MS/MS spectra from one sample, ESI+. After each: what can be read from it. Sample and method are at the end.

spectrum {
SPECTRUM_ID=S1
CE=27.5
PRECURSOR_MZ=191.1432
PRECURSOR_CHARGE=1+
1) 69.0344 21 "C4H5O+"
2) 91.0549 28 "C7H7+"
3) 105.0704 71 "C8H9+ (loss of C5H10O)"
4) 107.0861 28 "C8H11+ (loss of C5H8O)"
5) 119.0860 100 "C9H11+ (loss of C4H8O)"
6) 121.1015 18 "C9H13+ (loss of C4H6O)"
7) 131.0858 49 "C10H11+ (loss of C3H8O)"
8) 133.1014 27 "C10H13+ (loss of C3H6O)"
9) 135.0807 18 "C9H11O+ (loss of C4H8)"
10) 145.1013 26 "C11H13+ (loss of C2H6O)"
11) 147.1171 45 "C11H15+ (loss of C2H4O)"
12) 149.0964 46 "C10H13O+ (loss of C3H6)"
13) 173.1328 25 "C13H17+ (loss of H2O)"
14) 191.1433 68 "C13H19O+ precursor"
}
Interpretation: The ion is C13H19O+.

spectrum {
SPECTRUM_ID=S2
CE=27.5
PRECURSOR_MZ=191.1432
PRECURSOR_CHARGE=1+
1) 71.0500 28 "C4H7O+"
2) 105.0704 38 "C8H9+ (loss of C5H10O)"
3) 107.0860 43 "C8H11+ (loss of C5H8O)"
4) 109.0652 64 "C7H9O+ (loss of C6H10)"
5) 109.1016 73 "C8H13+ (loss of C5H6O)"
6) 119.0859 26 "C9H11+ (loss of C4H8O)"
7) 121.1015 41 "C9H13+ (loss of C4H6O)"
8) 123.0808 25 "C8H11O+ (loss of C5H8)"
9) 131.0858 45 "C10H11+ (loss of C3H8O)"
10) 133.1014 44 "C10H13+ (loss of C3H6O)"
11) 135.0807 68 "C9H11O+ (loss of C4H8)"
12) 149.0965 25 "C10H13O+ (loss of C3H6)"
13) 173.1328 60 "C13H17+ (loss of H2O)"
14) 191.1432 100 "C13H19O+ precursor"
}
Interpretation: The ion is C13H19O+.
Chance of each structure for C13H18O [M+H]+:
  4-(2,6,6-trimethylcyclohex-2-en-1-ylidene)but-3-en-2-one, CC(=O)C=C=C1C(C)=CCCC1(C)C (0.23)
  4-(6,6-dimethyl-2-bicyclo[3.1.1]hept-2-enyl)but-3-en-2-one, CC(=O)C=CC1=CCC2CC1C2(C)C (0.08)
  none of these (0.69)

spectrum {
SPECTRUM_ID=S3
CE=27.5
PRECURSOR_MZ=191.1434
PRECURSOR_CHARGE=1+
1) 69.0344 15 "C4H5O+"
2) 91.0550 25 "C7H7+"
3) 105.0705 67 "C8H9+ (loss of C5H10O)"
4) 107.0862 33 "C8H11+ (loss of C5H8O)"
5) 119.0860 100 "C9H11+ (loss of C4H8O)"
6) 121.1015 22 "C9H13+ (loss of C4H6O)"
7) 131.0859 34 "C10H11+ (loss of C3H8O)"
8) 133.1016 37 "C10H13+ (loss of C3H6O)"
9) 135.0809 22 "C9H11O+ (loss of C4H8)"
10) 145.1015 23 "C11H13+ (loss of C2H6O)"
11) 147.1171 47 "C11H15+ (loss of C2H4O)"
12) 149.0963 38 "C10H13O+ (loss of C3H6)"
13) 173.1331 34 "C13H17+ (loss of H2O)"
14) 191.1434 85 "C13H19O+ precursor"
}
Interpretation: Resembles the [M+H-2H2O]+ spectrum of Dihydrojasmonic Acid (CCCCCC1C(=O)CCC1CC(=O)O, m/z 177.1274); the precursor differs by +CH2. Ion formula C13H19O+. Reads as one more CH2 (methylated form or homolog). The link is tentative.

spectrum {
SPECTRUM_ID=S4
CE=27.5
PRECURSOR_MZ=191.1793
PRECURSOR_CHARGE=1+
1) 69.0707 32 "C5H9+"
2) 81.0706 26 "C6H9+"
3) 93.0705 53 "C7H9+ (loss of C7H14)"
4) 95.0862 72 "C7H11+ (loss of C7H12)"
5) 105.0704 26 "C8H9+ (loss of C6H14)"
6) 107.0861 79 "C8H11+ (loss of C6H12)"
7) 109.1016 57 "C8H13+ (loss of C6H10)"
8) 121.1016 84 "C9H13+ (loss of C5H10)"
9) 133.1014 30 "C10H13+ (loss of C4H10)"
10) 135.1170 71 "C10H15+ (loss of C4H8)"
11) 145.1013 23
12) 149.1325 22 "C11H17+ (loss of C3H6)"
13) 173.1327 22
14) 191.1796 100 "C14H23+ precursor"
}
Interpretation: The ion is C14H23+.

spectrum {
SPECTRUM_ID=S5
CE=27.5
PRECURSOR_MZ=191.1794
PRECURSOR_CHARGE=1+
1) 69.0707 41 "C5H9+"
2) 93.0705 51 "C7H9+ (loss of C7H14)"
3) 95.0861 74 "C7H11+ (loss of C7H12)"
4) 105.0704 45 "C8H9+ (loss of C6H14)"
5) 107.0860 84 "C8H11+ (loss of C6H12)"
6) 109.1016 45 "C8H13+ (loss of C6H10)"
7) 119.0859 33 "C9H11+ (loss of C5H12)"
8) 121.1015 91 "C9H13+ (loss of C5H10)"
9) 131.0858 29
10) 133.1014 66 "C10H13+ (loss of C4H10)"
11) 135.1169 65 "C10H15+ (loss of C4H8)"
12) 149.1327 30 "C11H17+ (loss of C3H6)"
13) 173.1327 46
14) 191.1796 100 "C14H23+ precursor"
}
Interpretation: The ion is C14H23+.

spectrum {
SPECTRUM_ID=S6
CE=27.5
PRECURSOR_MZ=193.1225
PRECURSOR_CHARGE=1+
1) 67.0551 69 "C5H7+"
2) 79.0550 56 "C6H7+"
3) 81.0706 72 "C6H9+"
4) 91.0549 94 "C7H7+"
5) 93.0705 50 "C7H9+"
6) 95.0860 35 "C7H11+ (loss of C5H6O2)"
7) 105.0704 100 "C8H9+ (loss of C4H8O2)"
8) 119.0858 59 "C9H11+ (loss of C3H6O2)"
9) 133.1014 78 "C10H13+ (loss of C2H4O2)"
10) 147.1170 89 "C11H15+ (loss of CH2O2)"
11) 157.1015 33 "C12H13+ (loss of 2 H2O)"
12) 161.0602 39
13) 175.1119 59 "C12H15O+ (loss of H2O)"
14) 193.1224 66 "C12H17O2+ precursor"
}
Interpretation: The ion is C12H17O2+.

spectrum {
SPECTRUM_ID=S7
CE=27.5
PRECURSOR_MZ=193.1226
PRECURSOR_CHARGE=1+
1) 67.0551 29 "C5H7+"
2) 79.0550 63 "C6H7+"
3) 81.0706 25 "C6H9+"
4) 91.0549 92 "C7H7+"
5) 93.0705 100 "C7H9+"
6) 105.0704 53 "C8H9+ (loss of C4H8O2)"
7) 119.0860 19 "C9H11+ (loss of C3H6O2)"
8) 131.0857 24 "C10H11+ (loss of C2H6O2)"
9) 133.1014 88 "C10H13+ (loss of C2H4O2)"
10) 147.1169 19 "C11H15+ (loss of CH2O2)"
11) 157.1015 22 "C12H13+ (loss of 2 H2O)"
12) 161.0601 22
13) 175.1120 18 "C12H15O+ (loss of H2O)"
14) 193.1226 27 "C12H17O2+ precursor"
}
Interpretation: The ion is C12H17O2+.

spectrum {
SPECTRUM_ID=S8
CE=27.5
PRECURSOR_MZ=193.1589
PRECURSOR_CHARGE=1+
1) 81.0706 30 "C6H9+"
2) 91.0549 16 "C7H7+"
3) 93.0705 25 "C7H9+"
4) 95.0861 35 "C7H11+ (loss of C6H10O)"
5) 105.0704 49 "C8H9+ (loss of C5H12O)"
6) 107.0860 35 "C8H11+ (loss of C5H10O)"
7) 109.1017 33 "C8H13+ (loss of C5H8O)"
8) 119.0859 80 "C9H11+ (loss of C4H10O)"
9) 121.1015 21 "C9H13+ (loss of C4H8O)"
10) 133.1014 69 "C10H13+ (loss of C3H8O)"
11) 135.1169 27 "C10H15+ (loss of C3H6O)"
12) 147.1169 21 "C11H15+ (loss of C2H6O)"
13) 175.1484 100 "C13H19+ (loss of H2O)"
14) 193.1589 54 "C13H21O+ precursor"
}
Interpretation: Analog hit: 12-Hydroxy lauric acid | O=C(O)CCCCCCCCCCCO | [M+H-2H2O]+ | delta +12.0000 | +C. That gives C13H21O+. The scaffold is a hypothesis.

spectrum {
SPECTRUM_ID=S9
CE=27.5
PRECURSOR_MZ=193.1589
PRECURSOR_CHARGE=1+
1) 69.0706 16 "C5H9+"
2) 81.0706 29 "C6H9+"
3) 93.0704 37 "C7H9+"
4) 95.0862 37 "C7H11+ (loss of C6H10O)"
5) 105.0704 39 "C8H9+ (loss of C5H12O)"
6) 107.0860 47 "C8H11+ (loss of C5H10O)"
7) 109.1016 29 "C8H13+ (loss of C5H8O)"
8) 119.0859 70 "C9H11+ (loss of C4H10O)"
9) 121.1016 18 "C9H13+ (loss of C4H8O)"
10) 133.1014 100 "C10H13+ (loss of C3H8O)"
11) 135.1169 84 "C10H15+ (loss of C3H6O)"
12) 161.0599 19
13) 175.1484 86 "C13H19+ (loss of H2O)"
14) 193.1590 81 "C13H21O+ precursor"
}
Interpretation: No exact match. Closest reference: 12-Hydroxy lauric acid, O=C(O)CCCCCCCCCCCO ([M+H-2H2O]+ 181.1587), shifted by +12.0000 (+C). Ion formula C13H21O+. Treat the relationship as a lead only.

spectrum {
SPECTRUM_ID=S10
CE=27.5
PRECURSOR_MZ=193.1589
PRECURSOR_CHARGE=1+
1) 55.0552 57 "C4H7+"
2) 81.0706 71 "C6H9+"
3) 83.0499 100 "C5H7O+"
4) 95.0861 58 "C7H11+ (loss of C6H10O)"
5) 105.0704 89 "C8H9+ (loss of C5H12O)"
6) 107.0861 46 "C8H11+ (loss of C5H10O)"
7) 109.1017 75 "C8H13+ (loss of C5H8O)"
8) 119.0860 74 "C9H11+ (loss of C4H10O)"
9) 133.0651 53
10) 133.1014 79 "C10H13+ (loss of C3H8O)"
11) 135.1171 43 "C10H15+ (loss of C3H6O)"
12) 161.0600 67
13) 175.1484 90 "C13H19+ (loss of H2O)"
14) 193.1590 82 "C13H21O+ precursor"
}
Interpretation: The ion is C13H21O+.

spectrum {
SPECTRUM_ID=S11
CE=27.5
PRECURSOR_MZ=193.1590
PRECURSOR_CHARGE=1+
1) 69.0708 32 "C5H9+"
2) 71.0500 18 "C4H7O+"
3) 81.0706 20 "C6H9+"
4) 93.0705 25 "C7H9+"
5) 95.0498 30 "C6H7O+ (loss of C7H14)"
6) 95.0862 20 "C7H11+ (loss of C6H10O)"
7) 107.0860 29 "C8H11+ (loss of C5H10O)"
8) 109.0653 100 "C7H9O+ (loss of C6H12)"
9) 119.0860 28 "C9H11+ (loss of C4H10O)"
10) 123.1172 23 "C9H15+ (loss of C4H6O)"
11) 133.1013 24 "C10H13+ (loss of C3H8O)"
12) 135.1170 38 "C10H15+ (loss of C3H6O)"
13) 175.1484 47 "C13H19+ (loss of H2O)"
14) 193.1590 83 "C13H21O+ precursor"
}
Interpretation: The ion is C13H21O+.
Chance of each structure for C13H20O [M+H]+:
  Ionone, CC(=O)C=CC1C(C)=CCCC1(C)C (0.39)
  pseudoionone, CC(=O)C=CC=C(C)CCC=C(C)C (0.10)
  7-methyl-4-propan-2-yl-1,3,3a,4,5,7a-hexahydroinden-2-one, CC1=CCC(C(C)C)C2CC(=O)CC12 (0.04)
  none of these (0.47)

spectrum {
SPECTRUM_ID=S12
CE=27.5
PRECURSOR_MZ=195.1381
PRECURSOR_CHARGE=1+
1) 67.0551 72 "C5H7+"
2) 79.0550 40 "C6H7+"
3) 81.0342 28 "C5H5O+"
4) 81.0706 100 "C6H9+"
5) 91.0549 34 "C7H7+"
6) 93.0705 72 "C7H9+"
7) 95.0861 38 "C7H11+"
8) 107.0860 31 "C8H11+ (loss of C4H8O2)"
9) 135.1170 32 "C10H15+ (loss of C2H4O2)"
10) 149.1326 25 "C11H17+ (loss of CH2O2)"
11) 159.1171 21 "C12H15+ (loss of 2 H2O)"
12) 163.0391 50
13) 177.0548 33
14) 195.1381 30 "C12H19O2+ precursor"
}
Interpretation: The ion is C12H19O2+.

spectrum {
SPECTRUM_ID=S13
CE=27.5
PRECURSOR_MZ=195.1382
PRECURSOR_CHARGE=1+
1) 67.0551 61 "C5H7+"
2) 69.0707 20 "C5H9+"
3) 79.0550 42 "C6H7+"
4) 81.0706 100 "C6H9+"
5) 91.0549 26 "C7H7+"
6) 93.0705 65 "C7H9+"
7) 95.0862 36 "C7H11+"
8) 107.0860 30 "C8H11+ (loss of C4H8O2)"
9) 135.1170 27 "C10H15+ (loss of C2H4O2)"
10) 149.1328 25 "C11H17+ (loss of CH2O2)"
11) 159.1170 19 "C12H15+ (loss of 2 H2O)"
12) 163.0393 22
13) 177.0548 18
14) 195.1380 17 "C12H19O2+ precursor"
}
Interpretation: The ion is C12H19O2+.

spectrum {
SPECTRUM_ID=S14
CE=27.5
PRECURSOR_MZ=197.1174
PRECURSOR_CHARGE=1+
1) 91.0549 14 "C7H7+"
2) 93.0705 19 "C7H9+"
3) 95.0496 7 "C6H7O+"
4) 105.0704 23 "C8H9+ (loss of C3H8O3)"
5) 107.0860 56 "C8H11+ (loss of C3H6O3)"
6) 121.0651 6 "C8H9O+ (loss of C3H8O2)"
7) 132.9585 11
8) 133.1013 57 "C10H13+ (loss of CH2O2 + H2O)"
9) 135.1170 55 "C10H15+ (loss of CH2O3)"
10) 155.9743 9
11) 161.0962 32 "C11H13O+ (loss of 2 H2O)"
12) 173.9849 7
13) 179.1068 100 "C11H15O2+ (loss of H2O)"
14) 197.1174 97 "C11H17O3+ precursor"
}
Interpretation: Neutral formula C11H16O3 ([M+H]+); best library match Loliolide, SMILES CC1(C)CC(O)CC2(C)OC(=O)C=C12.

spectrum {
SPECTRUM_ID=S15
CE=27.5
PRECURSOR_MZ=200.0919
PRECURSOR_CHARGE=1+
1) 67.0552 6 "C5H7+"
2) 91.0548 7 "C7H7+"
3) 94.0657 19 "C6H8N+"
4) 98.9759 51
5) 108.0812 23 "C7H10N+ (loss of C2H4O4)"
6) 110.0605 15 "C6H8NO+ (loss of C3H6O3)"
7) 116.9862 21
8) 122.0603 66 "C7H8NO+ (loss of C2H6O3)"
9) 136.0758 70 "C8H10NO+ (loss of CH2O2 + H2O)"
10) 140.0707 87 "C7H10NO2+ (loss of C2H4O2)"
11) 154.0863 55 "C8H12NO2+ (loss of CH2O2)"
12) 164.0707 14 "C9H10NO2+ (loss of 2 H2O)"
13) 182.0813 65 "C9H12NO3+ (loss of H2O)"
14) 200.0918 100 "C9H14NO4+ precursor"
}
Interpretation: The ion is C9H14NO4+.

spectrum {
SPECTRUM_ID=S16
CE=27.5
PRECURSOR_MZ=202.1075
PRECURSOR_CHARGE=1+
1) 57.0708 12 "C4H9+"
2) 69.0708 11 "C5H9+"
3) 70.0296 18 "C3H4NO+"
4) 72.0452 17 "C3H6NO+"
5) 73.0292 19 "C3H5O2+"
6) 95.0498 15 "C6H7O+"
7) 98.0242 42 "C4H4NO2+"
8) 100.0398 13 "C4H6NO2+"
9) 116.0347 26 "C4H6NO3+ (*C(=O)NCCC(=O)O)"
10) 124.0760 36 "C7H10NO+ (loss of C2H6O3)"
11) 142.0865 34 "C7H12NO2+ (loss of C2H4O2)"
12) 160.0970 13 "C7H14NO3+ (loss of C2H2O)"
13) 184.0971 31 "C9H14NO3+ (loss of H2O)"
14) 202.1076 100 "C9H16NO4+ precursor"
}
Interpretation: pantothenic acid, C9H17NO5, [M+H-H2O]+, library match (level 2). SMILES CC(C)(CO)C(O)C(=O)NCCC(=O)O. Compound class: Organic oxygen compounds > Organooxygen compounds.

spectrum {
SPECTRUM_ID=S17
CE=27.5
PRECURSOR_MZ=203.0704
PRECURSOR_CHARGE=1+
1) 81.0707 2
2) 91.0550 9 "C7H7+"
3) 95.0863 4
4) 105.0705 4 "C8H9+ (loss of C4H2O3)"
5) 107.0862 2
6) 109.1018 3
7) 119.0497 3 "C8H7O+ (loss of C4H4O2)"
8) 119.0861 4 "C9H11+ (loss of C3O3)"
9) 133.1014 2
10) 147.1171 5
11) 161.1331 2
12) 175.0758 3 "C11H11O2+ (loss of CO)"
13) 193.0364 2
14) 203.0707 100 "C12H11O3+ precursor"
}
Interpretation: The ion is C12H11O3+.

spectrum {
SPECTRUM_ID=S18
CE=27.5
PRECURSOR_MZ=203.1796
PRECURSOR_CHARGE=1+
1) 67.0551 17 "C5H7+"
2) 81.0707 32 "C6H9+"
3) 91.0549 23 "C7H7+"
4) 95.0862 54 "C7H11+"
5) 105.0704 56 "C8H9+ (loss of C7H14)"
6) 107.0861 28 "C8H11+ (loss of C7H12)"
7) 109.1017 32 "C8H13+ (loss of C7H10)"
8) 119.0860 50 "C9H11+ (loss of C6H12)"
9) 133.1015 41 "C10H13+ (loss of C5H10)"
10) 147.1171 55 "C11H15+ (loss of C4H8)"
11) 161.1327 24 "C12H17+ (loss of C3H6)"
12) 175.1484 17 "C13H19+ (loss of C2H4)"
13) 185.1328 18
14) 203.1798 100 "C15H23+ precursor"
}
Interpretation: The ion is C15H23+.

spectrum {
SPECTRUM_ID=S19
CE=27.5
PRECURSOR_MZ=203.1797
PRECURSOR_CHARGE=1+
1) 69.0707 19 "C5H9+"
2) 81.0706 40 "C6H9+"
3) 91.0549 22 "C7H7+"
4) 93.0706 21 "C7H9+"
5) 95.0862 52 "C7H11+"
6) 105.0704 94 "C8H9+ (loss of C7H14)"
7) 107.0861 24 "C8H11+ (loss of C7H12)"
8) 109.1016 38 "C8H13+ (loss of C7H10)"
9) 119.0859 64 "C9H11+ (loss of C6H12)"
10) 121.1015 24 "C9H13+ (loss of C6H10)"
11) 133.1013 46 "C10H13+ (loss of C5H10)"
12) 147.1170 88 "C11H15+ (loss of C4H8)"
13) 161.1326 27 "C12H17+ (loss of C3H6)"
14) 203.1797 100 "C15H23+ precursor"
}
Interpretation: The ion is C15H23+.

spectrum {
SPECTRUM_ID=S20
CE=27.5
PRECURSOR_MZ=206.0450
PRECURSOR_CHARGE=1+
1) 121.0288 2
2) 132.0448 2
3) 160.0394 2
4) 178.0500 100 "C9H8NO3+ (loss of CO)"
5) 206.0450 52 "C10H8NO4+ precursor"
}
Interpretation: Ion C10H8NO4+, likely [M+H]+ of C10H7NO4; structure open.
Chance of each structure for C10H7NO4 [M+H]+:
  xanthurenic acid, O=C(O)c1cc(O)c2cccc(O)c2n1 (0.36)
  6-hydroxykynurenic acid, O=C(O)c1cc(=O)c2cc(O)ccc2[nH]1 (0.04)
  none of these (0.60)

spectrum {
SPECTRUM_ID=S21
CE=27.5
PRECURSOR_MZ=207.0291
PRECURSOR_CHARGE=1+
1) 91.0549 9 "C7H7+"
2) 105.0703 2
3) 119.0495 7 "C8H7O+ (loss of C2O4)"
4) 119.0859 3
5) 123.0444 15 "C7H7O2+ (loss of C3O3)"
6) 127.0392 3
7) 133.0286 12 "C8H5O2+ (loss of C2H2O3)"
8) 147.0442 6
9) 147.0805 3
10) 151.0393 4 "C8H7O3+ (loss of C2O2)"
11) 163.0392 4 "C9H7O3+ (loss of CO2)"
12) 175.0392 7
13) 179.0341 11 "C9H7O4+ (loss of CO)"
14) 207.0290 100 "C10H7O5+ precursor"
}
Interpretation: The ion is best explained as C10H7O5+.

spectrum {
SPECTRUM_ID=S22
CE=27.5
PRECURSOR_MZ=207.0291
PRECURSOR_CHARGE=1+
1) 91.0550 10 "C7H7+"
2) 105.0341 3 "C7H5O+"
3) 119.0496 10 "C8H7O+ (loss of C2O4)"
4) 123.0445 27 "C7H7O2+ (loss of C3O3)"
5) 133.0287 20 "C8H5O2+ (loss of C2H2O3)"
6) 135.0444 3 "C8H7O2+ (loss of C2O3)"
7) 147.0444 8
8) 149.0238 3 "C8H5O3+ (loss of C2H2O2)"
9) 151.0393 6 "C8H7O3+ (loss of C2O2)"
10) 164.0472 5
11) 175.0394 8
12) 179.0342 26 "C9H7O4+ (loss of CO)"
13) 179.0699 4
14) 207.0292 100 "C10H7O5+ precursor"
}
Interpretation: The ion is C10H7O5+.

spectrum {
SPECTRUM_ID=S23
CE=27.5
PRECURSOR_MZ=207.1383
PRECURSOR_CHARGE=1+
1) 81.0707 15 "C6H9+"
2) 85.0292 100 "C4H5O2+"
3) 91.0550 42 "C7H7+"
4) 105.0705 18 "C8H9+"
5) 109.1017 13 "C8H13+ (loss of C5H6O2)"
6) 119.0497 37 "C8H7O+ (loss of C5H12O)"
7) 119.0860 22 "C9H11+ (loss of C4H8O2)"
8) 123.1172 54 "C9H15+ (loss of C4H4O2)"
9) 147.0443 30
10) 147.1170 22 "C11H15+ (loss of C2H4O2)"
11) 175.0394 41
12) 189.1276 14 "C13H17O+ (loss of H2O)"
13) 192.0420 13
14) 207.1383 45 "C13H19O2+ precursor"
}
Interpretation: The ion is C13H19O2+.

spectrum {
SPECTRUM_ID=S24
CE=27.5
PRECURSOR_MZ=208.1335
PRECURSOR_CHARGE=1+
1) 58.0660 6 "C3H8N+"
2) 59.0739 4
3) 60.0817 20 "C3H10N+"
4) 79.0550 11 "C6H7+"
5) 91.0547 1
6) 93.0704 1
7) 103.0548 40 "C8H7+"
8) 105.0701 1
9) 107.0497 27 "C7H7O+"
10) 121.0648 1
11) 131.0494 39 "C9H7O+ (loss of C3H11NO)"
12) 149.0599 11
13) 208.1335 100 "C12H18NO2+ precursor"
}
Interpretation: Level 3: C12H17NO2 | [M+H]+ | Phenylalanine betaine or isomer | C[N+](C)(C)C(Cc1ccccc1)C(=O)[O-]. Compound class: Carboxylic acids and derivatives. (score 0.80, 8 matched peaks).

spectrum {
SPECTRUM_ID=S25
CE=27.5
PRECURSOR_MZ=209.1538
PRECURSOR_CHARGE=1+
1) 69.0344 26 "C4H5O+"
2) 81.0707 13 "C6H9+"
3) 83.0499 21 "C5H7O+"
4) 95.0861 12 "C7H11+"
5) 107.0861 34 "C8H11+"
6) 109.0652 21 "C7H9O+"
7) 121.1017 14 "C9H13+ (loss of C4H8O2)"
8) 125.0964 73 "C8H13O+ (loss of C5H8O)"
9) 135.0808 18 "C9H11O+ (loss of C4H10O)"
10) 153.0911 19 "C9H13O2+ (loss of C4H8)"
11) 165.1277 14 "C11H17O+ (loss of C2H4O)"
12) 173.1329 25 "C13H17+ (loss of 2 H2O)"
13) 191.1432 100 "C13H19O+ (loss of H2O)"
14) 209.1538 98 "C13H21O2+ precursor"
}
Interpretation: The ion is C13H21O2+.

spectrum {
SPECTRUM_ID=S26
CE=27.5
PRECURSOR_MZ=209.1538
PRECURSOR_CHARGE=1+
1) 55.0551 52 "C4H7+"
2) 81.0706 56 "C6H9+"
3) 83.0499 48 "C5H7O+"
4) 95.0497 99 "C6H7O+"
5) 106.0418 49 "C7H6O+•"
6) 107.0860 68 "C8H11+"
7) 109.0652 82 "C7H9O+"
8) 121.0652 49 "C8H9O+ (loss of C5H12O)"
9) 133.1014 88 "C10H13+ (loss of C3H8O2)"
10) 137.0962 56 "C9H13O+ (loss of C4H8O)"
11) 149.0601 67
12) 153.0912 56 "C9H13O2+ (loss of C4H8)"
13) 191.1432 72 "C13H19O+ (loss of H2O)"
14) 209.1537 100 "C13H21O2+ precursor"
}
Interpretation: The ion is C13H21O2+.

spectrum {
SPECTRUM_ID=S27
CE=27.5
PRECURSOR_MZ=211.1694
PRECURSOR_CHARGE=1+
1) 81.0706 47 "C6H9+"
2) 93.0705 41 "C7H9+"
3) 95.0498 100 "C6H7O+"
4) 95.0861 56 "C7H11+"
5) 99.0810 56 "C6H11O+"
6) 107.0861 53 "C8H11+"
7) 109.1016 55 "C8H13+"
8) 119.0859 52
9) 133.1014 63 "C10H13+ (loss of C3H10O2)"
10) 135.1171 41 "C10H15+ (loss of C3H8O2)"
11) 137.0962 57 "C9H13O+ (loss of C4H10O)"
12) 175.1483 59 "C13H19+ (loss of 2 H2O)"
13) 193.1591 35 "C13H21O+ (loss of H2O)"
14) 211.1695 37 "C13H23O2+ precursor"
}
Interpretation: Ion C13H23O2+, likely [M+H]+ of C13H22O2; structure open.

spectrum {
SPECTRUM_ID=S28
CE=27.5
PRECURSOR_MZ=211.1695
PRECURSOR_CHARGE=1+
1) 67.0551 19 "C5H7+"
2) 81.0707 52 "C6H9+"
3) 91.0548 23 "C7H7+"
4) 93.0705 48 "C7H9+"
5) 95.0861 54 "C7H11+"
6) 105.0704 43 "C8H9+"
7) 107.0861 66 "C8H11+"
8) 109.1016 33 "C8H13+"
9) 119.0859 83
10) 133.1014 95 "C10H13+ (loss of C3H10O2)"
11) 135.1170 100 "C10H15+ (loss of C3H8O2)"
12) 163.1482 26 "C12H19+ (loss of CH4O2)"
13) 175.1484 97 "C13H19+ (loss of 2 H2O)"
14) 193.1590 23 "C13H21O+ (loss of H2O)"
}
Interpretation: Ion C13H23O2+, likely [M+H]+ of C13H22O2; structure open.

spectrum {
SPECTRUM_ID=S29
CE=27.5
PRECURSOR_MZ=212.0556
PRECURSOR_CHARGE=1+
1) 65.0394 6 "C5H5+"
2) 81.0343 4
3) 85.0291 3
4) 92.0501 6 "C6H6N+"
5) 96.0814 2
6) 109.0290 4
7) 122.0603 2
8) 124.0477 4
9) 124.0761 3
10) 166.0501 100 "C8H8NO3+ (loss of CH2O2)"
11) 166.0861 2
12) 176.0344 4 "C9H6NO3+ (loss of 2 H2O)"
13) 194.0450 74 "C9H8NO4+ (loss of H2O)"
14) 212.0554 7 "C9H10NO5+ precursor"
}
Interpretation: Ion C9H10NO5+, likely [M+H]+ of C9H9NO5; structure open.
Chance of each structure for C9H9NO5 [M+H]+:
  DIMBOA, COc1ccc2c(c1)OC(O)C(=O)N2O (0.22)
  Betalamic acid, O=CC=C1C=C(C(=O)O)NC(C(=O)O)C1 (0.03)
  none of these (0.75)

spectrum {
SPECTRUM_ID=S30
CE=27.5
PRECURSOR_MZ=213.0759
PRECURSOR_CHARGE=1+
1) 65.0394 2
2) 70.0660 3
3) 91.0548 3
4) 93.0705 2
5) 95.0498 2
6) 107.0860 3
7) 111.0444 2
8) 119.0860 2
9) 121.0288 100 "C7H5O2+ (loss of C3H8O3)"
10) 149.0960 2
11) 177.0907 2
12) 195.0651 2
}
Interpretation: Ion C10H13O5+, likely [M+H]+ of C10H12O5; structure open. Likely class: Benzene and substituted derivatives.

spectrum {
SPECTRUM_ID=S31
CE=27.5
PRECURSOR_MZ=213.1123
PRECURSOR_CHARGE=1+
1) 70.0660 25
2) 91.0549 43 "C7H7+"
3) 93.0705 25 "C7H9+"
4) 105.0704 33 "C8H9+"
5) 107.0860 50 "C8H11+"
6) 119.0859 100 "C9H11+ (loss of C2H6O4)"
7) 121.1015 26 "C9H13+ (loss of C2H4O4)"
8) 131.0857 31 "C10H11+ (loss of CH6O4)"
9) 147.0805 30 "C10H11O+ (loss of CH6O3)"
10) 149.0963 32 "C10H13O+ (loss of CH2O2 + H2O)"
11) 165.0911 33 "C10H13O2+ (loss of CH4O2)"
12) 177.0911 28 "C11H13O2+ (loss of 2 H2O)"
13) 195.1016 36 "C11H15O3+ (loss of H2O)"
14) 213.1115 70 "C11H17O4+ precursor"
}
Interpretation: Level 4: C11H16O4 | [M+H]+.

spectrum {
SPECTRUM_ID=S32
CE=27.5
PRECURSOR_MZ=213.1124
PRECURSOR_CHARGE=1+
1) 91.0549 41 "C7H7+"
2) 93.0705 24 "C7H9+"
3) 105.0704 38 "C8H9+"
4) 107.0860 53 "C8H11+"
5) 119.0859 100 "C9H11+ (loss of C2H6O4)"
6) 121.0288 27
7) 121.1015 29 "C9H13+ (loss of C2H4O4)"
8) 131.0858 35 "C10H11+ (loss of CH6O4)"
9) 147.0806 30 "C10H11O+ (loss of CH6O3)"
10) 149.0963 38 "C10H13O+ (loss of CH2O2 + H2O)"
11) 165.0913 37 "C10H13O2+ (loss of CH4O2)"
12) 177.0912 32 "C11H13O2+ (loss of 2 H2O)"
13) 195.1018 40 "C11H15O3+ (loss of H2O)"
14) 213.1121 95 "C11H17O4+ precursor"
}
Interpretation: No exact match. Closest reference: Alyxialactone, CC1C(O)CC2C(CO)C(=O)OCC12 ([M+H]+ 201.1121), shifted by +12.0000 (+C). That gives C11H16O4 ([M+H]+). The formula is firmer than the structure.

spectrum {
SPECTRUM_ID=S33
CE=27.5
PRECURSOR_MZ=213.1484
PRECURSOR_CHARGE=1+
1) 55.0551 25 "C4H7+"
2) 67.0551 73 "C5H7+"
3) 69.0708 31 "C5H9+"
4) 79.0550 41 "C6H7+"
5) 81.0706 100 "C6H9+"
6) 83.0863 24 "C6H11+"
7) 91.0548 28 "C7H7+"
8) 93.0705 68 "C7H9+"
9) 95.0862 30 "C7H11+"
10) 107.0861 39 "C8H11+"
11) 121.1014 23 "C9H13+ (loss of C3H8O3)"
12) 135.1171 25 "C10H15+ (loss of C2H6O3)"
13) 149.1328 51 "C11H17+ (loss of CH2O2 + H2O)"
14) 159.1171 21 "C12H15+ (loss of 3 H2O)"
}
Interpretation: The ion is C12H21O3+.
Chance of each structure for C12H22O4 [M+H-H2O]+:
  Dodecanedioic acid, O=C(O)CCCCCCCCCCC(=O)O (0.13)
  none of these (0.87)
